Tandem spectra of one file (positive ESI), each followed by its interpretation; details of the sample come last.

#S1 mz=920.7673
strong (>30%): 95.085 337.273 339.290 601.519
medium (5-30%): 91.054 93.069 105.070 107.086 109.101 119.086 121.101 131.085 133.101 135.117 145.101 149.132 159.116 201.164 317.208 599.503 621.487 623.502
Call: Lipid: TG 56:8 (C59H98O6, [M+NH4]+). Sum composition; the individual chains are not resolved. Retention 1598 s.
Fragment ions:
  623.502: C41H67O4+
  621.487: C41H65O4+
  601.519: C39H69O4+
  599.503: C39H67O4+
  339.290: C21H39O3+
  337.273: C21H37O3+
  201.164: C15H21+
  159.116: C12H15+
  149.132: C11H17+
  145.101: C11H13+
  135.117: C10H15+
  133.101: C10H13+
  131.085: C10H11+
  121.101: C9H13+
  119.086: C9H11+
  109.101: C8H13+
  107.086: C8H11+
  105.070: C8H9+
  95.085: C7H11+
  93.069: C7H9+
  91.054: C7H7+

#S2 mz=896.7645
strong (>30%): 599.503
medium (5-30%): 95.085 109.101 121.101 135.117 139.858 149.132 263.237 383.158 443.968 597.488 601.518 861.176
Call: Level 3: TG 54:6 | C57H98O6 | [M+NH4]+. Retention 1601 s.
Fragment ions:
  601.518: C39H69O4+
  599.503: C39H67O4+
  597.488: C39H65O4+
  263.237: C18H31O+
  149.132: C11H17+
  135.117: C10H15+
  121.101: C9H13+
  109.101: C8H13+
  95.085: C7H11+

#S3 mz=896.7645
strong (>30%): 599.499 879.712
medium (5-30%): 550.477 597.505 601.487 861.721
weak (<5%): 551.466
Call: Lipid: TG 54:6 (C57H98O6, [M+NH4]+). Retention 1601 s.
Fragment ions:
  551.466: C34H63O5+

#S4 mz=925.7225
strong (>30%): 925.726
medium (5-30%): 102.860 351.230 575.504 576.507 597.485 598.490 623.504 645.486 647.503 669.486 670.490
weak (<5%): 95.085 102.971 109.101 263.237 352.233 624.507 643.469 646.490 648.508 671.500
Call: Ion C59H98NaO6+, likely [M+Na]+ of C59H98O6; structure open. Class: Glycerolipids. Confidence 0.97. Retention 1607 s.
Fragment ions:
  925.726: C59H98NaO6+ precursor
  669.486: C43H66NaO4+
  623.504: C41H67O4+
  575.504: C37H67O4+
  351.230: C22H32NaO2+
  263.237: C18H31O+
  109.101: C8H13+
  95.085: C7H11+

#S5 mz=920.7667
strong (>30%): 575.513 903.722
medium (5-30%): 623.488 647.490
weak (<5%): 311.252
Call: The ion is C59H102NO6+. Class: Glycerolipids. Confidence 0.98. Retention 1608 s.
Fragment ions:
  647.490: C42H65NO4+•

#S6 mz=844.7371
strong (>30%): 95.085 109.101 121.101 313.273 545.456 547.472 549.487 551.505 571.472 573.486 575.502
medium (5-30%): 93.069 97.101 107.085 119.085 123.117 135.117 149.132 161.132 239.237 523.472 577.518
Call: Lipid: TG 50:4 (C53H94O6, [M+NH4]+). Sum composition; the individual chains are not resolved. Retention 1611 s.
Fragment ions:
  577.518: C37H69O4+
  575.502: C37H67O4+
  573.486: C37H65O4+
  571.472: C37H63O4+
  551.505: C35H67O4+
  549.487: C35H65O4+
  547.472: C35H63O4+
  545.456: C35H61O4+
  523.472: C33H63O4+
  313.273: C19H37O3+
  239.237: C16H31O+
  161.132: C12H17+
  149.132: C11H17+
  135.117: C10H15+
  123.117: C9H15+
  121.101: C9H13+
  119.085: C9H11+
  109.101: C8H13+
  107.085: C8H11+
  97.101: C7H13+
  95.085: C7H11+
  93.069: C7H9+

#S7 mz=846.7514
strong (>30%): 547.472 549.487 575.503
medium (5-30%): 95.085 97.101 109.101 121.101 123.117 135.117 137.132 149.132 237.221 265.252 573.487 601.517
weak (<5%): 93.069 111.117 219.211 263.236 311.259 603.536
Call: [M+NH4]+ of TG 50:3, C53H96O6 (rule-based lipid annotation). Retention 1619 s.
Fragment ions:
  603.536: C39H71O4+
  601.517: C39H69O4+
  575.503: C37H67O4+
  573.487: C37H65O4+
  549.487: C35H65O4+
  547.472: C35H63O4+
  311.259: C19H35O3+
  265.252: C18H33O+
  263.236: C18H31O+
  237.221: C16H29O+
  219.211: C16H27+
  149.132: C11H17+
  137.132: C10H17+
  135.117: C10H15+
  123.117: C9H15+
  121.101: C9H13+
  111.117: C8H15+
  109.101: C8H13+
  97.101: C7H13+
  95.085: C7H11+
  93.069: C7H9+

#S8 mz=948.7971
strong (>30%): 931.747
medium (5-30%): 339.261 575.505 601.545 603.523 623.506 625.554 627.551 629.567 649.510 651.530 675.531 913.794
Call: [M+NH4]+ of TG 58:8, C61H102O6 (rule-based lipid annotation). Retention 1625 s.
Fragment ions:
  629.567: C45H73O+
  627.551: C45H71O+
  625.554: C42H73O3+
  575.505: C37H67O4+

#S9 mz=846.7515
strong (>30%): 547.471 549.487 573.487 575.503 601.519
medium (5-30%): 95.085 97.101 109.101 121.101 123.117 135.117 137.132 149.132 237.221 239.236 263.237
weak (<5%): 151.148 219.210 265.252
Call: [M+NH4]+ of TG 50:3, C53H96O6 (rule-based lipid annotation). Retention 1626 s.
Fragment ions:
  601.519: C39H69O4+
  575.503: C37H67O4+
  573.487: C37H65O4+
  549.487: C35H65O4+
  547.471: C35H63O4+
  265.252: C18H33O+
  263.237: C18H31O+
  239.236: C16H31O+
  237.221: C16H29O+
  219.210: C16H27+
  151.148: C11H19+
  149.132: C11H17+
  137.132: C10H17+
  135.117: C10H15+
  123.117: C9H15+
  121.101: C9H13+
  109.101: C8H13+
  97.101: C7H13+
  95.085: C7H11+

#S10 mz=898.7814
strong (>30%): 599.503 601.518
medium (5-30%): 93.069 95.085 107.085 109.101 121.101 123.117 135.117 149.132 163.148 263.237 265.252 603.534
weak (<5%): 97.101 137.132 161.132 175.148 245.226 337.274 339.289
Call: triacylglycerol; TG 54:5; C57H100O6; [M+NH4]+. Retention 1628 s.
Fragment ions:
  603.534: C39H71O4+
  601.518: C39H69O4+
  599.503: C39H67O4+
  339.289: C21H39O3+
  337.274: C21H37O3+
  265.252: C18H33O+
  263.237: C18H31O+
  245.226: C18H29+
  175.148: C13H19+
  163.148: C12H19+
  161.132: C12H17+
  149.132: C11H17+
  137.132: C10H17+
  135.117: C10H15+
  123.117: C9H15+
  121.101: C9H13+
  109.101: C8H13+
  107.085: C8H11+
  97.101: C7H13+
  95.085: C7H11+
  93.069: C7H9+

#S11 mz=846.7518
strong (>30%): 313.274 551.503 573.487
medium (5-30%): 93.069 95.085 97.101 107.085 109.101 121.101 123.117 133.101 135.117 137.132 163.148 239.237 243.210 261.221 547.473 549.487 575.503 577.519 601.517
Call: Level 3: TG 50:3 | C53H96O6 | [M+NH4]+. Sum composition; the individual chains are not resolved. Retention 1636 s.
Fragment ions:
  601.517: C39H69O4+
  577.519: C37H69O4+
  575.503: C37H67O4+
  573.487: C37H65O4+
  551.503: C35H67O4+
  549.487: C35H65O4+
  547.473: C35H63O4+
  313.274: C19H37O3+
  261.221: C18H29O+
  243.210: C18H27+
  239.237: C16H31O+
  163.148: C12H19+
  137.132: C10H17+
  135.117: C10H15+
  133.101: C10H13+
  123.117: C9H15+
  121.101: C9H13+
  109.101: C8H13+
  107.085: C8H11+
  97.101: C7H13+
  95.085: C7H11+
  93.069: C7H9+

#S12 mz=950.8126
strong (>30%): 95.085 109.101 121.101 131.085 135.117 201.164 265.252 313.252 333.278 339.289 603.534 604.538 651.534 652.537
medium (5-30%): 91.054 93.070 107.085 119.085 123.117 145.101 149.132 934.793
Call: [M+NH4]+ of TG 58:7, C61H104O6 (rule-based lipid annotation). Retention 1644 s.
Fragment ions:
  651.534: C43H71O4+
  603.534: C39H71O4+
  339.289: C21H39O3+
  333.278: C22H37O2+
  313.252: C22H33O+
  265.252: C18H33O+
  201.164: C15H21+
  149.132: C11H17+
  145.101: C11H13+
  135.117: C10H15+
  131.085: C10H11+
  123.117: C9H15+
  121.101: C9H13+
  119.085: C9H11+
  109.101: C8H13+
  107.085: C8H11+
  95.085: C7H11+
  93.070: C7H9+
  91.054: C7H7+

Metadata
Source: Homo sapiens
Method: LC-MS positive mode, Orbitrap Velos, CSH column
Material: plasma
Extract: modified Folch chloroform/methanol
Dataset: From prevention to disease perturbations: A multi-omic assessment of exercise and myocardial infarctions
